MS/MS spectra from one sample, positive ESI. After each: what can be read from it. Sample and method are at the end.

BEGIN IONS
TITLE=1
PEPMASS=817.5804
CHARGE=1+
355.263 100 C24H35O2+
373.273 58 C24H37O3+
356.266 22
374.276 13
337.251 10 C24H33O+
159.116 5 C12H15+
357.268 3
END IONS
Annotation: Composition C48H81O10+; not identified further. RT 6.2 min.
Structure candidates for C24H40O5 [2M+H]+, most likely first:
cholic acid, CC(CCC(=O)O)C1CCC2C3C(O)CC4CC(O)CCC4(C)C3CC(O)C12C: 0.30
something else: 0.70

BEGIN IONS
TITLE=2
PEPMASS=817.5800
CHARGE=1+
355.262 100 C24H35O2+
373.272 62 C24H37O3+
356.264 27
374.276 15
337.250 12 C24H33O+
159.115 6 C12H15+
313.215 4 C21H29O2+
343.261 4
391.283 3
357.269 3
END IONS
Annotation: Composition C48H81O10+; not identified further. RT 6.2 min.
Structure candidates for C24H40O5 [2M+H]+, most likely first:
cholic acid, CC(CCC(=O)O)C1CCC2C3C(O)CC4CC(O)CCC4(C)C3CC(O)C12C: 0.30
something else: 0.70

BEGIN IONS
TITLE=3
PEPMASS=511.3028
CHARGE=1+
413.265 100
511.302 58 C29H44NaO6+ (precursor)
414.267 33
431.270 15
397.299 13
509.125 12
355.264 11 C24H35O2+ (C5H9NaO4 lost)
491.206 11
509.288 10
415.274 9
411.250 9
429.250 9
456.812 9
384.082 8
404.191 8
224.175 8
393.713 8
119.084 8 C9H11+
217.145 8
241.127 8
492.306 8
228.093 8
END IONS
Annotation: Composition C29H44NaO6+; not identified further. Another ion of the same compound would help confirm this. RT 6.1 min.

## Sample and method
Species: Mus musculus
Acquired on: maXis
Preparation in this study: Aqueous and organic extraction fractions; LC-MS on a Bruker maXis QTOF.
Extract: aqueous
Dataset: Mouse dataset
